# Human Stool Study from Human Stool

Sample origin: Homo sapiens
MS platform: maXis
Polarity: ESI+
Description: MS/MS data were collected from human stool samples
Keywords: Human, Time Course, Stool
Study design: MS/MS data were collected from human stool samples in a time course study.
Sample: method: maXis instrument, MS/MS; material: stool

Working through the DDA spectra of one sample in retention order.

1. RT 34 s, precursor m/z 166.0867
91.0542 6 C7H7+ benzyl/tropylium
93.0706 5 C7H9+ (*Cc1ccccc1)
102.0472 6
103.0555 89 C8H7+ loss of CH5NO2
104.0588 10
107.0491 3 C7H7O+ loss of C2H5NO
119.0742 3
120.0817 100 C8H10N+ phenylalanine immonium
121.0846 19
Assignment: [M+H]+, C9H11NO2, c1(CC(N)C(=O)O)ccccc1, Phenylalanine [level 2]

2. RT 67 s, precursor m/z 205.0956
105.0725 12
115.0545 27 C9H7+ loss of C2H6N2O2
116.0625 15
117.0588 32
118.0662 100 C8H8N+ loss of C3H5NO2
119.0705 18
130.0659 24 C9H8N+ loss of C2H5NO2
132.0821 39 C9H10N+ loss of C2H3NO2
142.0655 49 C10H8N+ loss of CH5NO2
143.0727 52
144.0818 49 C10H10N+ loss of CH3NO2
146.0599 58 C9H8NO+ loss of C2H5NO
152.9014 13
159.0908 17 C10H11N2+ loss of CH2O2
160.0715 16
162.0574 13
170.0593 24 C11H8NO+ loss of H2O + NH3
188.0685 25 C11H10NO2+ loss of NH3
Assignment: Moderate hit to Tryptophan, c12ccccc1c(CC(N)C(=O)O)c[nH]2; C11H12N2O2 as [M+H]+. The formula is firmer than the structure.

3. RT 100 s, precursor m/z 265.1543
91.0549 4 C7H7+
103.0553 18 C8H7+
104.0573 13
106.0119 5
112.0196 4
112.9894 4
114.0865 4
120.0812 100 C8H10N+
121.0843 19
141.1421 4
151.0708 5
172.0679 3
196.0903 4
225.0560 5
228.0509 4
235.1413 4
236.1024 4
247.0977 4
Assignment: Likely formula C14H20N2O3 ([M+H]+, ion C14H21N2O3+). Likely class: Carboxylic acids and derivatives. Confidence 0.92.
Chance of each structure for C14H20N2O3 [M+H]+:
  Phenylalanylvaline, CC(C)C(NC(=O)C(N)Cc1ccccc1)C(=O)O: 0.21
  other: 0.79

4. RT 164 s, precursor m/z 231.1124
116.0593 8
117.0585 8
118.0653 15 C8H8N+
130.0667 9 C9H8N+
131.0678 8
143.0734 66
144.0757 9
146.0599 13 C9H8NO+ loss of C4H7NO
154.0648 14 C11H8N+ loss of C2H7NO2
155.0701 8
156.0815 18 C11H10N+ loss of C2H5NO2
157.0875 15
158.0959 100 C11H12N+ loss of C2H3NO2
159.1003 14
168.0801 31 C12H10N+ loss of CH5NO2
169.0872 9
170.0978 8 C12H12N+ loss of CH3NO2
172.0734 9
Assignment: [M+H]+ of C13H14N2O2. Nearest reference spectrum Tetrahydroharman-3-carboxylic acid, N1C(C(=O)O)Cc2c([nH]c3ccccc23)C1C; the fit is partial, so an isomer is as likely.

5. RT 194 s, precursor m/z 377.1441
126.0936 3
127.0883 4
132.0846 4
136.0750 4 C8H10NO+
141.1001 4
172.0857 27 C10H10N3+
183.1146 3
197.0985 5 C14H13O+
198.0662 6 C11H8N3O+
200.0835 9
216.0776 15 C11H10N3O2+
217.0807 5
233.1647 5 C14H21N2O+
243.0879 100
244.0900 12
245.0998 3
359.1345 9 C17H19N4O5+ loss of H2O
377.1450 34 C17H21N4O6+ precursor
Assignment: C17H20N4O6, seen as [M+H]+; assigned to Riboflavin, Cc1cc2nc3c(=O)[nH]c(=O)nc-3n(CC(O)C(O)C(O)CO)c2cc1C. Confidence 0.90.
Chance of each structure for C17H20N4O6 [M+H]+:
  Riboflavin, Cc1cc2nc3c(=O)[nH]c(=O)nc-3n(CC(O)C(O)C(O)CO)c2cc1C: 0.90
  other: 0.10

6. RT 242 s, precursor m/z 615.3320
136.0751 11 C8H10NO+
157.0970 36 C7H13N2O2+
167.0799 40
183.1148 13
185.0913 62 C8H13N2O3+
186.0962 11
201.1216 62
203.1376 19
215.1376 10
270.1823 23
280.1630 42
281.1681 15
290.1660 10 C19H20N3+
298.1743 36
387.2211 100
388.2237 25
395.1901 11
508.2717 12 C24H38N5O7+
Assignment: Likely formula C27H46N6O10 ([M+H]+, ion C27H47N6O10+). Likely class: Polypeptides. Confidence 0.96.

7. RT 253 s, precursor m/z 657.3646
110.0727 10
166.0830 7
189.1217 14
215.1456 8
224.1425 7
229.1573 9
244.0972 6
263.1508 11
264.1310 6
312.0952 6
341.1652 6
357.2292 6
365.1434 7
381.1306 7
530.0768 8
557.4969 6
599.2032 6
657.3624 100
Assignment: Unassigned.

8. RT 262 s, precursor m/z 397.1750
117.0703 6 C9H9+
118.0659 25 C8H8N+
130.0654 4 C9H8N+
131.0730 4
132.0804 3
144.0805 8 C10H10N+
146.0963 6 C10H12N+
162.0904 4 C10H12NO+
164.0703 20 C9H10NO2+
190.0861 94 C11H12NO2+
191.0892 9
235.1061 3 C12H15N2O3+ (*NC1CCc2ccccc2N(CC(=O)O)C1=O)
351.1692 100 C21H23N2O3+ loss of CH2O2
352.1723 18
353.1746 5
397.1739 7 C22H25N2O5+ precursor
Assignment: Benazeprilat, C22H24N2O5, [M+H]+, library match (level 2). SMILES O=C(O)CN1C(=O)C(NC(CCc2ccccc2)C(=O)O)CCc2ccccc21

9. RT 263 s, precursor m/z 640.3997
130.0479 7
143.1167 10
147.0746 18
171.1125 24 C8H15N2O2+
211.1413 3
227.1020 8
229.1534 7 C11H21N2O3+
239.1767 8
240.1720 4
244.1277 100
245.1304 14
249.1579 3
284.1950 41
285.1971 7
357.2140 8
369.2847 3
397.2879 5
420.7164 3
Assignment: Likely formula C30H53N7O8 ([M+H]+, ion C30H54N7O8+). Confidence 0.97.

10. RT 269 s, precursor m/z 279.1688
91.0546 4 C7H7+
93.0736 6
103.0557 17 C8H7+
107.0907 4
120.0810 100 C8H10N+
121.0835 13
122.0745 4
127.0503 5 C5H7N2O2+
129.0963 4
133.0330 4
149.0213 8
149.0881 4
158.9870 4
177.1370 4 C11H17N2+
182.0901 4
191.1773 4
238.0450 5
277.2019 5
Assignment: Likely formula C15H22N2O3 ([M+H]+, ion C15H23N2O3+). Confidence 0.92.

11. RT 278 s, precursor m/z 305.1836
103.0565 4
108.0815 15 C7H10N+
120.0812 11 C8H10N+
121.0889 16
124.0747 13 C7H10NO+
125.0785 4
138.0905 13 C8H12NO+
148.0715 5
162.0907 11 C10H12NO+
166.0849 22 C9H12NO2+
167.0901 8
168.0989 6
180.1003 100 C10H14NO2+
181.1017 7
217.1658 9
231.1288 6
245.1642 15 C15H21N2O+ loss of C2H4O2
246.1646 7
Assignment: The ion is C17H25N2O3+. Confidence 0.98.

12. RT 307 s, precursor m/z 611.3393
180.1008 4 C10H14NO2+
194.0794 6
289.1534 4
301.1527 20
329.1485 7
331.1615 5
343.1635 16
344.1694 52 C16H26NO7+
345.1739 11
466.2341 4
468.2457 100 C26H34N3O5+
469.2490 36
470.2518 7
486.2545 6
593.3309 55 C33H45N4O6+ loss of H2O
594.3311 28
595.3354 4
611.3378 6 C33H47N4O7+ precursor
Assignment: Likely formula C33H46N4O7 ([M+H]+, ion C33H47N4O7+). Confidence 0.95.

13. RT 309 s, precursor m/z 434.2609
108.0801 22 C7H10N+
120.0812 21 C8H10N+
150.0899 23 C9H12NO+
162.0936 22
166.0892 23
168.1027 71 C9H14NO2+
180.1006 28 C10H14NO2+
194.1030 97 C7H16NO5+
195.1085 22
210.1071 22 C6H16N3O5+
263.1739 100 C15H23N2O2+
264.1769 27
291.1689 55 C16H23N2O3+
293.1841 32 C16H25N2O3+
309.1770 96
311.1429 20
388.2563 24 C22H34N3O3+ loss of CH2O2
434.2620 89 C23H36N3O5+ precursor
Assignment: The ion is C23H36N3O5+. Confidence 0.94.

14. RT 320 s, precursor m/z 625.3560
289.1523 3
301.1534 14
329.1478 7
330.1472 4
343.1643 16
344.1710 45 C16H26NO7+
345.1745 14
466.2312 9 C26H32N3O5+
467.2368 4
468.2462 100 C26H34N3O5+
469.2503 41
470.2481 11
593.3311 79 C33H45N4O6+ loss of CH4O
594.3333 24
595.3383 4
622.0261 7
623.0285 6
625.3510 4
Assignment: Likely formula C34H48N4O7 ([M+H]+, ion C34H49N4O7+). Confidence 0.93.

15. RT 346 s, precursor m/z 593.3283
126.0930 5 C7H12NO+
285.1545 19 C12H21N4O4+
287.1696 5 C12H23N4O4+
299.1711 59 C13H23N4O4+
300.1792 100 C15H26NO5+
301.1812 29
343.1632 5
344.1706 8
345.1764 23 C14H25N4O6+
346.1791 5
410.2328 5
424.2541 7
425.2646 30
426.2721 6
468.2428 16 C27H34NO6+
470.2584 39 C27H36NO6+
471.2610 8
593.3245 29
Assignment: Likely formula C33H44N4O6 ([M+H]+, ion C33H45N4O6+). Confidence 0.93.
Chance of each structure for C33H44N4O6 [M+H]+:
  Urobilinogen, CCC1=C(C)C(Cc2[nH]c(Cc3[nH]c(CC4NC(=O)C(C)=C4CC)c(C)c3CCC(=O)O)c(CCC(=O)O)c2C)NC1=O: 0.49
  CCC=C(C)C(Cc1[nH]c(C=C2N=C(CC3NC(=O)C(C)=C3CC)C(C)=C2CCC(=O)O)c(CCC(=O)O)c1C)NC=O: 0.04
  other: 0.47

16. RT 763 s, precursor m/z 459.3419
109.0994 5 C8H13+
149.0959 10 C10H13O+
163.1106 5 C11H15O+
164.0777 5
165.0899 100 C10H13O2+
166.0930 14
175.1109 5 C12H15O+
177.0901 8 C11H13O2+
179.1017 7
187.1142 5
189.0887 7
191.1042 11
203.1055 6 C13H15O2+
205.1203 20 C13H17O2+
219.1344 7
231.1366 6 C15H19O2+
413.3374 10 C28H45O2+ loss of CH2O2
414.3435 5
Assignment: The ion is C29H47O4+. Confidence 1.00.
Chance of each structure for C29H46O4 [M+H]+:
  CC(=CCCC(C)CCCC(C)CCCC1(C)CCc2c(C)c(O)c(C)c(C)c2O1)C(=O)O (in silico): 0.14
  Cc1c(C)c2c(c(C=O)c1O)CCC(C)(C(=O)CCC(C)CCCC(C)CCCC(C)C)O2: 0.10
  other: 0.76

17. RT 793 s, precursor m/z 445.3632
97.1029 3
137.0942 10
139.0744 4
149.0950 10 C10H13O+
164.0820 10
165.0895 100 C10H13O2+
166.0928 9
177.0886 7
189.0902 6 C12H13O2+
191.1048 11 C12H15O2+
203.1031 8
203.1432 4 C14H19O+
205.1194 15
217.1182 5
219.1339 4
231.1356 7 C15H19O2+
427.3516 4
428.3609 8
Assignment: The ion is C29H49O3+. Confidence 1.00.

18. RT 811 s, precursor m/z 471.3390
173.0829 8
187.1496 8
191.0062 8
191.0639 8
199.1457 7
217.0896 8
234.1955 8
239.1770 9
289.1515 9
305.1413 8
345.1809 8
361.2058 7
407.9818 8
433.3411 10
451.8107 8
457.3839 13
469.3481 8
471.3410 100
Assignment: Unknown.

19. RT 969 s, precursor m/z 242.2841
47.9514 11
100.1132 18 C6H14N+
102.1308 10
128.1411 9
130.1598 22 C8H20N+
142.1592 100 C9H20N+
143.1630 27
149.0667 10
154.0685 10
156.1802 8
161.1072 10
162.9035 9
172.0996 9
184.2069 33 C12H26N+ loss of C4H10
185.0941 9
186.2212 42 C12H28N+ loss of C4H8
198.2215 14 C13H28N+ loss of C3H8
242.2841 80 C16H36N+ precursor
Assignment: The ion is C16H36N+. Confidence 1.00.
